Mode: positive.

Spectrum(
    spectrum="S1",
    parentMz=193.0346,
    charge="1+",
    peaks={87.0078: 3, 111.0077: (12, "C5H3O3+"), 115.0029: (3, "C4H3O4+"), 129.0183: (100, "C5H5O4+"), 139.0027: 43, 147.0289: (5, "C5H7O5+"), 157.0134: (33, "C6H5O5+")}
)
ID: Citric acid, C6H8O7, [M+H]+, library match (level 2). SMILES O=C(O)CC(O)(CC(=O)O)C(=O)O. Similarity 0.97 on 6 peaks. RT = 0.5 min

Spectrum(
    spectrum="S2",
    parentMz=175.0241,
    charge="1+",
    peaks={87.0078: (8, "C3H3O3+"), 88.0217: 14, 111.0079: (46, "C5H3O3+"), 115.0030: (7, "C4H3O4+"), 129.0184: (78, "C5H5O4+"), 129.0743: 13, 130.0323: 12, 139.0027: 100, 157.0134: (25, "C6H5O5+"), 157.0763: 12}
)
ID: The ion is C6H7O6+. May be an in-source fragment. RT = 0.6 min

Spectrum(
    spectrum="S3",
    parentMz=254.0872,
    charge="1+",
    peaks={75.0444: 3, 87.0442: 2, 103.0389: (12, "C4H7O3+"), 131.0341: (7, "C5H7O4+"), 159.0292: (66, "C6H7O5+"), 187.0239: 3, 208.1340: 2, 219.0504: (100, "C8H11O7+")}
)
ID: C8H16NO8+; most likely C8H12O8 as [M+NH4]+. No structure assigned. RT = 0.6 min.
Chance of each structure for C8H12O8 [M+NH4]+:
  COC(=O)C(O)C(O)(C(=O)OC)C(=O)OC (in silico): 0.13
  COC(=O)C(O)C(O)(CC(=O)O)C(=O)OC: 0.09
  none of these: 0.78

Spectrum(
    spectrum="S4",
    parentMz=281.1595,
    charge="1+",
    peaks={85.0286: (46, "C4H5O2+"), 97.0282: (5, "C5H5O2+"), 108.0446: 17, 119.1067: (100, "C6H15O2+"), 124.0869: 37, 127.0387: (5, "C6H7O3+"), 145.0502: (5, "C6H9O4+"), 158.0072: 21, 205.0460: 5, 206.0387: 60}
)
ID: C12H25O7+; most likely C12H24O7 as [M+H]+. No structure assigned. RT = 1.9 min

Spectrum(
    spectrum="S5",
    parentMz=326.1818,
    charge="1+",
    peaks={83.0857: (25, "C6H11+"), 85.0286: (100, "C4H5O2+"), 91.0391: (5, "C3H7O3+"), 97.0285: (26, "C5H5O2+"), 101.0961: (19, "C6H13O+"), 109.0284: (6, "C6H5O2+"), 111.1169: (6, "C8H15+"), 127.0390: (35, "C6H7O3+"), 145.0496: (44, "C6H9O4+"), 163.0600: (7, "C6H11O5+")}
)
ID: C13H28NO8+; most likely C13H24O8 as [M+NH4]+. No structure assigned. Likely class: Fatty Acyls. RT = 2.1 min

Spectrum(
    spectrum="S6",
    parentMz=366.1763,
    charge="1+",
    peaks={85.0285: (76, "C4H5O2+"), 87.0079: (36, "C3H3O3+"), 97.0285: (36, "C5H5O2+"), 99.0443: (20, "C5H7O2+"), 105.0184: (98, "C3H5O4+"), 109.0286: (33, "C6H5O2+"), 127.0390: (100, "C6H7O3+"), 145.0494: (36, "C6H9O4+"), 159.0292: (9, "C6H7O5+"), 231.0501: 33}
)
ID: C15H28NO9+; most likely C15H24O9 as [M+NH4]+. No structure assigned. RT = 2.4 min.
Chance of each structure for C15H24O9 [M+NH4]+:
  CCC=CCCOC1OC(COC(=O)CC(=O)O)C(O)C(O)C1O: 0.43
  none of these: 0.57

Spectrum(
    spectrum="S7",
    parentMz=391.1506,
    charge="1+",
    peaks={149.0235: (46, "C8H5O3+"), 245.1279: (8, "C14H17N2O2+"), 267.1126: (19, "C16H15N2O2+"), 295.1082: (20, "C17H15N2O3+"), 313.1182: (100, "C17H17N2O4+"), 331.1287: (14, "C17H19N2O5+"), 341.1143: (19, "C18H17N2O5+"), 359.1246: (41, "C18H19N2O6+"), 373.1402: (47, "C19H21N2O6+"), 391.1474: (8, "C19H23N2O7+ (precursor)")}
)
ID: C19H23N2O7+; most likely C19H22N2O7 as [M+H]+. No structure assigned. RT = 2.4 min.
Chance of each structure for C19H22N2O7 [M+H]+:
  Cc1c(C=O)[nH]c(Cc2[nH]c(C(=O)O)c(C)c2CCC(=O)O)c1CCC(=O)O: 0.16
  none of these: 0.84

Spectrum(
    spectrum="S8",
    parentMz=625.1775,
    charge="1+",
    peaks={313.0701: (80, "C17H13O6+"), 339.0869: (7, "C19H15O6+"), 343.0814: (100, "C18H15O7+"), 353.1029: (15, "C20H17O6+"), 367.0818: (55, "C20H15O7+"), 397.0912: (27, "C21H17O8+"), 409.0916: 23, 427.1015: (17, "C22H19O9+"), 445.1129: (16, "C22H21O10+"), 463.1260: (18, "C22H23O11+")}
)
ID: The ion is C28H33O16+. Likely class: Flavonoids. RT = 2.4 min

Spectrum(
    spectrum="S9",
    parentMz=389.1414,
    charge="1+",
    peaks={91.9129: 2, 188.0347: 4, 192.1098: 2, 227.0524: 2, 227.1263: 2, 303.1402: (16, "C12H24NaO7+"), 327.1409: 2, 345.1523: (79, "C14H26NaO8+"), 357.1095: 3, 389.1415: (100, "C15H26NaO10+ (precursor)")}
)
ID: C15H26NaO10+; most likely C15H26O10 as [M+Na]+. No structure assigned. Likely class: Fatty Acyls. RT = 2.4 min

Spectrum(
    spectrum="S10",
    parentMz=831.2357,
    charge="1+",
    peaks={147.0436: (4, "C9H7O2+"), 175.0391: (37, "C10H7O3+"), 207.0653: (100, "C11H11O4+"), 313.0709: (19, "C17H13O6+"), 343.0809: (31, "C18H15O7+"), 367.0815: (21, "C20H15O7+"), 397.0927: (10, "C21H17O8+"), 427.1043: (4, "C22H19O9+"), 445.1113: 4, 463.1253: (5, "C22H23O11+")}
)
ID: C39H43O20+; most likely C39H42O20 as [M+H]+. No structure assigned. Likely class: Flavonoids. RT = 2.6 min.
Chance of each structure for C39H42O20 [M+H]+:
  7-O-(6-sinapoylglucosyl)isoscoparin, COc1cc(-c2cc(=O)c3c(O)c(C4OC(CO)C(O)C(O)C4O)c(OC4OC(COC(=O)C=Cc5cc(OC)c(O)c(OC)c5)C(O)C(O)C4O)cc3o2)ccc1O: 0.22
  COc1cc(-c2cc(=O)c3c(O)c(C4OC(CO)C(O)C(O)C4OC4OC(COC(=O)C=Cc5cc(OC)c(O)c(OC)c5)C(O)C(O)C4O)c(O)cc3o2)ccc1O (in silico): 0.12
  none of these: 0.66

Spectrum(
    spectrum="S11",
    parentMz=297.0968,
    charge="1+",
    peaks={107.0492: (100, "C7H7O+"), 133.0648: (94, "C9H9O+"), 147.0804: (7, "C10H11O+"), 158.9280: 2, 175.0753: (18, "C11H11O2+"), 193.0861: (7, "C11H13O3+"), 232.9283: 17, 250.9387: 8}
)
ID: C14H17O7+; most likely C14H16O7 as [M+H]+. No structure assigned. RT = 2.6 min.
Chance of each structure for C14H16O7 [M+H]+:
  O=C(O)CC(=O)OC(CCc1ccc(O)cc1)CC(=O)O (in silico): 0.21
  none of these: 0.79

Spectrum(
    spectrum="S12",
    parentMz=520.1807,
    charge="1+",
    peaks={116.8853: 2, 121.0285: (43, "C7H5O2+"), 122.0490: 2, 145.0288: (19, "C9H5O2+"), 163.0390: (12, "C9H7O3+"), 165.0545: (13, "C9H9O3+"), 177.0548: (100, "C10H9O3+"), 182.0813: (45, "C9H12NO3+"), 321.0965: 4, 339.1049: 5}
)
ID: C25H30NO11+; most likely C25H29NO11 as [M+H]+. No structure assigned. Likely class: Cinnamic acids and derivatives. RT = 2.7 min

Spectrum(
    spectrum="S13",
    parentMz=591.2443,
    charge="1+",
    peaks={91.0538: 2, 119.0491: (8, "C8H7O+"), 147.0441: (11, "C9H7O2+"), 175.0391: (40, "C10H7O3+"), 207.0653: (100, "C11H11O4+"), 223.1333: (5, "C13H19O3+"), 351.1062: 3, 369.1177: 3}
)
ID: The ion is C30H39O12+. RT = 2.9 min

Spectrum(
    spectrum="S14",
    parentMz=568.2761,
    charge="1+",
    peaks={105.0700: (8, "C8H9+"), 119.0856: (37, "C9H11+"), 131.0857: (8, "C10H11+"), 133.1012: (35, "C10H13+"), 147.1168: (8, "C11H15+"), 163.0391: (52, "C9H7O3+"), 173.1327: (30, "C13H17+"), 175.1483: (100, "C13H19+"), 191.1432: (35, "C13H19O+"), 209.1541: (7, "C13H21O2+")}
)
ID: C28H42NO11+; most likely C28H38O11 as [M+NH4]+. No structure assigned. RT = 2.9 min.
Chance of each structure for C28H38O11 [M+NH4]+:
  CC(C=CC1(O)C(C)CC(=O)CC1(C)C)OC1OC(COC(=O)C=Cc2ccc(O)c(O)c2)C(O)C(O)C1O: 0.17
  none of these: 0.83

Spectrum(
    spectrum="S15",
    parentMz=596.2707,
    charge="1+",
    peaks={117.0332: 2, 145.0285: (16, "C9H5O2+"), 163.0391: (14, "C9H7O3+"), 177.0547: (100, "C10H9O3+"), 205.1227: 2, 321.0965: (5, "C16H17O7+"), 339.1073: (7, "C16H19O8+")}
)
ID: C29H42NO12+; most likely C29H38O12 as [M+NH4]+. No structure assigned. RT = 2.9 min

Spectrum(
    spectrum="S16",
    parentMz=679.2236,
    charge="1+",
    peaks={166.0865: 10, 204.0658: 10, 283.0599: (41, "C16H11O5+"), 313.0709: (100, "C17H13O6+"), 337.0711: (42, "C19H13O6+"), 337.1178: 25, 379.0831: (18, "C21H15O7+"), 415.1047: (29, "C21H19O9+"), 433.1137: (18, "C21H21O10+"), 490.1966: (15, "C29H30O7+•")}
)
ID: C32H39O16+; most likely C32H38O16 as [M+H]+. No structure assigned. RT = 2.9 min

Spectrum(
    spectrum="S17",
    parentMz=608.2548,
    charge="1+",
    peaks={105.0698: (19, "C8H9+"), 145.1012: (45, "C11H13+"), 159.1172: (15, "C12H15+"), 173.0962: (39, "C12H13O+"), 187.1115: (32, "C13H15O+"), 205.1224: (73, "C13H17O2+"), 215.1069: (100, "C14H15O2+"), 233.1174: (45, "C14H17O3+"), 337.1280: (11, "C17H21O7+"), 499.1803: (11, "C23H31O12+")}
)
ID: Tentative composition C26H42NO15+. RT = 3.1 min

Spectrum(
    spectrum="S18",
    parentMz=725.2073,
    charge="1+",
    peaks={131.0491: (87, "C9H7O+"), 283.0596: (54, "C16H11O5+"), 309.0751: (8, "C18H13O5+"), 313.0705: (100, "C17H13O6+"), 337.0713: (49, "C19H13O6+"), 367.0819: (24, "C20H15O7+"), 379.0829: (8, "C21H15O7+"), 397.0915: (14, "C21H17O8+"), 415.1029: (24, "C21H19O9+"), 433.1140: (16, "C21H21O10+")}
)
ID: C36H37O16+; most likely C36H36O16 as [M+H]+. No structure assigned. RT = 3.1 min.
Chance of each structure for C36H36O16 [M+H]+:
  O=C(C=Cc1ccccc1)OCC1OC(OC2C(c3c(O)cc4oc(-c5ccc(O)cc5)cc(=O)c4c3O)OC(CO)C(O)C2O)C(O)C(O)C1O (in silico): 0.09
  O=C(C=Cc1ccccc1)OCC1OC(Oc2cc3oc(-c4ccc(O)cc4)cc(=O)c3c(O)c2C2OC(CO)C(O)C(O)C2O)C(O)C(O)C1O (in silico): 0.07
  none of these: 0.84

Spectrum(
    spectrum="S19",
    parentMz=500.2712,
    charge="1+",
    peaks={85.0285: (5, "C4H5O2+"), 87.0442: (19, "C4H7O2+"), 97.0283: (24, "C5H5O2+"), 99.1169: (49, "C7H15+"), 115.0391: (37, "C5H7O3+"), 127.0391: 4, 127.1117: (32, "C8H15O+"), 133.0497: (26, "C5H9O4+"), 189.1485: (100, "C10H21O3+"), 388.7302: 3}
)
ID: C21H42NO12+; most likely C21H38O12 as [M+NH4]+. No structure assigned. RT = 3.1 min

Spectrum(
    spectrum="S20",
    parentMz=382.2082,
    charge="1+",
    peaks={85.0286: (65, "C4H5O2+"), 87.0077: (30, "C3H3O3+"), 97.0285: (33, "C5H5O2+"), 99.0440: (14, "C5H7O2+"), 105.0183: (78, "C3H5O4+"), 109.0284: (23, "C6H5O2+"), 127.0391: (100, "C6H7O3+"), 145.0498: (32, "C6H9O4+"), 159.0288: (15, "C6H7O5+"), 231.0506: 25}
)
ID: C16H32NO9+; most likely C16H28O9 as [M+NH4]+. No structure assigned. Likely class: Fatty Acyls. RT = 3.3 min

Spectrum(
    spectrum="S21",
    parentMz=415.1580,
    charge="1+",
    peaks={94.9380: 4, 167.0315: (6, "C6H8NaO4+"), 227.0531: (26, "C8H12NaO6+"), 271.0427: (75, "C9H12NaO8+"), 320.8277: 4, 371.1664: (28, "C16H28NaO8+"), 377.7033: 4, 415.1577: (100, "C17H28NaO10+ (precursor)")}
)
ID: C17H28NaO10+; most likely C17H28O10 as [M+Na]+. No structure assigned. RT = 3.4 min.
Chance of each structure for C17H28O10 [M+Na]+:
  CCCCCCCC(=O)OC1OC(COC(=O)CC(=O)O)C(O)C(O)C1O (in silico): 0.19
  none of these: 0.81

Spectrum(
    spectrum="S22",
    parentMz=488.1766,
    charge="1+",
    peaks={85.0285: (8, "C4H5O2+"), 97.0284: (9, "C5H5O2+"), 105.0186: (7, "C3H5O4+"), 109.0281: (5, "C6H5O2+"), 127.0388: (13, "C6H7O3+"), 145.0497: (5, "C6H9O4+"), 149.0235: (100, "C8H5O3+"), 159.0288: 3, 167.0342: (8, "C8H7O4+"), 223.0968: (14, "C12H15O4+")}
)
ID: C21H30NO12+; most likely C21H26O12 as [M+NH4]+. No structure assigned. Likely class: Carboxylic acids and derivatives. RT = 3.4 min.
Chance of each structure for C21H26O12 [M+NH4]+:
  CCCCOC(=O)c1ccccc1C(=O)OC1OC(COC(=O)CC(=O)O)C(O)C(O)C1O (in silico): 0.17
  none of these: 0.83

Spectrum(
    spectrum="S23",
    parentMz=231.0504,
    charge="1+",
    peaks={81.0337: (97, "C5H5O+"), 85.0286: (100, "C4H5O2+"), 87.0080: (51, "C3H3O3+"), 97.0285: (75, "C5H5O2+"), 99.0440: (43, "C5H7O2+"), 105.0186: (8, "C3H5O4+"), 109.0284: (52, "C6H5O2+"), 127.0392: (77, "C6H7O3+"), 213.0374: 7, 231.0502: (11, "C9H11O7+ (precursor)")}
)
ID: The ion is C9H11O7+. RT = 3.6 min

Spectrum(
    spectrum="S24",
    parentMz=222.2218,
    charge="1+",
    peaks={81.0702: (19, "C6H9+"), 93.0700: (5, "C7H9+"), 95.0856: (35, "C7H11+"), 107.0857: (4, "C8H11+"), 109.1012: (48, "C8H13+"), 123.1168: (33, "C9H15+"), 135.1167: (30, "C10H15+"), 149.1326: (100, "C11H17+"), 178.1228: 5, 205.1954: (52, "C15H25+")}
)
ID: The ion is C15H28N+. RT = 3.6 min

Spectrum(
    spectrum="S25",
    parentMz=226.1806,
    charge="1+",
    peaks={81.0702: (24, "C6H9+"), 83.0857: (21, "C6H11+"), 84.9599: 23, 95.0856: (19, "C7H11+"), 107.0856: (18, "C8H11+"), 121.1013: (18, "C9H13+"), 162.0075: 30, 163.1483: (37, "C12H19+"), 180.1747: (78, "C12H22N+"), 226.1803: (100, "C13H24NO2+ (precursor)")}
)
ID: The ion is C13H24NO2+. RT = 3.7 min.
Chance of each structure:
  13-amino-13-oxotridecanoic acid, NC(=O)CCCCCCCCCCCC(=O)O as [M+H-H2O]+ (in silico): 0.07
  12-cyanododecanoic acid, N#CCCCCCCCCCCCC(=O)O as [M+H]+: 0.04
  none of these: 0.89

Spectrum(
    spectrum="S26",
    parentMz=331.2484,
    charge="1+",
    peaks={75.0444: (100, "C3H7O2+"), 81.0701: (29, "C6H9+"), 83.0857: (24, "C6H11+"), 85.1014: (40, "C6H13+"), 95.0856: (89, "C7H11+"), 109.1013: (67, "C8H13+"), 123.1171: (12, "C9H15+"), 131.0703: (35, "C6H11O3+"), 183.1747: (55, "C12H23O+"), 331.2503: (18, "C18H35O5+ (precursor)")}
)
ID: The ion is C18H35O5+. RT = 5.0 min.
Chance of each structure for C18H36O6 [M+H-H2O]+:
  [3-(2,3-dihydroxypropoxy)-2-hydroxypropyl] dodecanoate, CCCCCCCCCCCC(=O)OCC(O)COCC(O)CO: 0.15
  none of these: 0.85

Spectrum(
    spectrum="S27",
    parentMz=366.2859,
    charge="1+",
    peaks={75.0444: (23, "C3H7O2+"), 81.0701: (6, "C6H9+"), 83.0855: (9, "C6H11+"), 85.1014: (13, "C6H13+"), 95.0856: (29, "C7H11+"), 109.1013: (25, "C8H13+"), 131.0703: (24, "C6H11O3+"), 183.1745: (36, "C12H23O+"), 257.2112: (100, "C15H29O3+"), 331.2484: (83, "C18H35O5+")}
)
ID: C18H40NO6+; most likely C18H36O6 as [M+NH4]+. No structure assigned. RT = 5.0 min.
Chance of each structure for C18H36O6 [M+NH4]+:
  [3-(2,3-dihydroxypropoxy)-2-hydroxypropyl] dodecanoate, CCCCCCCCCCCC(=O)OCC(O)COCC(O)CO: 0.46
  [2-(2,3-dihydroxypropoxy)-3-hydroxypropyl] dodecanoate, CCCCCCCCCCCC(=O)OCC(CO)OCC(O)CO: 0.04
  none of these: 0.50

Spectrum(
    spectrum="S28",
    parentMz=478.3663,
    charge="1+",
    peaks={86.0966: (29, "C5H12N+"), 104.1071: (100, "C5H14NO+"), 124.9999: (18, "C2H6O4P+"), 184.0735: (96, "C5H15NO4P+"), 478.3691: (25, "C25H53NO5P+ (precursor)")}
)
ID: The ion is C25H53NO5P+. Likely class: Glycerophospholipids. RT = 5.2 min

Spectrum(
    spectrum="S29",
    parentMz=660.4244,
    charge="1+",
    peaks={81.0701: (14, "C6H9+"), 83.0857: (14, "C6H11+"), 93.0700: (19, "C7H9+"), 95.0856: (12, "C7H11+"), 107.0856: (14, "C8H11+"), 121.1013: (13, "C9H13+"), 149.1327: (22, "C11H17+"), 167.1433: (13, "C11H19O+"), 241.1800: (23, "C14H25O3+"), 519.4047: (100, "C32H55O5+")}
)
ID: The ion is C34H63NO9P+. RT = 5.3 min

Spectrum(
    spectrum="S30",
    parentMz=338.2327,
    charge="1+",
    peaks={91.9082: 3, 237.1121: (13, "C13H17O4+"), 269.8273: 3, 293.1749: (100, "C17H25O4+"), 296.3306: 3}
)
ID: The ion is C19H32NO4+. RT = 5.3 min

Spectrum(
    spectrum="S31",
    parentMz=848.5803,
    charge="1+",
    peaks={86.0965: (12, "C5H12N+"), 124.9998: (7, "C2H6O4P+"), 184.0734: (100, "C5H15NO4P+")}
)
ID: C48H83NO9P+; most likely C48H82NO9P as [M+H]+. No structure assigned. Likely class: Glycerophospholipids. RT = 5.3 min

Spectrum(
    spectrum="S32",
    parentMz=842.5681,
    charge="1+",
    peaks={81.0699: (39, "C6H9+"), 93.0701: (33, "C7H9+"), 95.0857: (40, "C7H11+"), 109.1012: (34, "C8H13+"), 121.1012: (31, "C9H13+"), 184.0735: (94, "C5H15NO4P+"), 229.1436: (36, "C12H21O4+"), 275.2008: (32, "C18H27O2+"), 335.2581: (100, "C21H35O3+"), 529.3897: (45, "C33H53O5+")}
)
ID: Formula only (level 4): ion C49H81NO8P+; adduct uncertain. RT = 5.4 min

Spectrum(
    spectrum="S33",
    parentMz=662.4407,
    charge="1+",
    peaks={81.0701: (20, "C6H9+"), 83.0857: (13, "C6H11+"), 93.0700: (10, "C7H9+"), 95.0856: (16, "C7H11+"), 107.0855: (10, "C8H11+"), 109.1012: (9, "C8H13+"), 149.1326: (20, "C11H17+"), 167.1432: (13, "C11H19O+"), 241.1798: (26, "C14H25O3+"), 521.4202: (100, "C32H57O5+")}
)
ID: The ion is C34H65NO9P+. Likely class: Glycerophospholipids. RT = 5.4 min

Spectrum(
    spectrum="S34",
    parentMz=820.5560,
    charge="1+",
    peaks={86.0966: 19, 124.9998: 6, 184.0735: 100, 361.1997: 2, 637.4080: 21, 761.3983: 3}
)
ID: No annotation. RT = 5.4 min

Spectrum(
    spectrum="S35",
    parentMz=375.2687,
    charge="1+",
    peaks={93.0700: (73, "C7H9+"), 95.0856: (53, "C7H11+"), 105.0700: (78, "C8H9+"), 107.0856: (55, "C8H11+"), 119.0856: (100, "C9H11+"), 121.1012: (80, "C9H13+"), 131.0855: (47, "C10H11+"), 133.1010: (54, "C10H13+"), 145.1012: (76, "C11H13+"), 157.1014: (60, "C12H13+")}
)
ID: Tentative composition C27H35O+. RT = 5.5 min

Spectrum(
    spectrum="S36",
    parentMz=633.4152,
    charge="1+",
    peaks={93.0700: (54, "C7H9+"), 107.0856: (70, "C8H11+"), 119.0856: (61, "C9H11+"), 121.1013: (93, "C9H13+"), 131.0857: (49, "C10H11+"), 133.1012: (68, "C10H13+"), 145.1013: (55, "C11H13+"), 167.1068: (100, "C10H15O2+"), 171.1171: (61, "C13H15+"), 233.1537: 48}
)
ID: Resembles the [M+H]+ spectrum of Nostoxanthin (CC(C=CC=C(C)C=CC1=C(C)CC(O)C(O)C1(C)C)=CC=CC=C(C)C=CC=C(C)C=CC1=C(C)CC(O)C(O)C1(C)C, m/z 601.4251); the precursor differs by +O2. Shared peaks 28, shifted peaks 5. That gives C40H56O6 ([M+H]+). The scaffold is a hypothesis. RT = 5.5 min

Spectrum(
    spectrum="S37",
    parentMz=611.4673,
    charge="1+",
    peaks={81.0702: (66, "C6H9+"), 93.0700: (38, "C7H9+"), 95.0856: (41, "C7H11+"), 105.0698: (33, "C8H9+"), 107.0857: (35, "C8H11+"), 119.0855: (40, "C9H11+"), 147.1170: (47, "C11H15+"), 259.2058: (39, "C18H27O+"), 335.2601: (44, "C21H35O3+"), 611.4677: (100, "C39H63O5+ (precursor)")}
)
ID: The ion is C39H63O5+. RT = 5.8 min

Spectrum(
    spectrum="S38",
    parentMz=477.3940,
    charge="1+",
    peaks={85.1014: (18, "C6H13+"), 97.1014: (16, "C7H13+"), 125.0598: (16, "C7H9O2+"), 127.0754: (53, "C7H11O2+"), 139.0754: (100, "C8H11O2+"), 177.0915: (19, "C11H13O2+"), 347.3317: (25, "C24H43O+"), 417.3728: (29, "C28H49O2+"), 445.3674: (48, "C29H49O3+"), 477.3942: (69, "C30H53O4+ (precursor)")}
)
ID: The ion is C30H53O4+. RT = 6.0 min

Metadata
Organism or sample type: Cucumis melo
Instrument: Q Exactive
Treatment: Pseudomonas 1606
Material: leaf 3
Title: bacterized plants
Tags: Bacterized plants
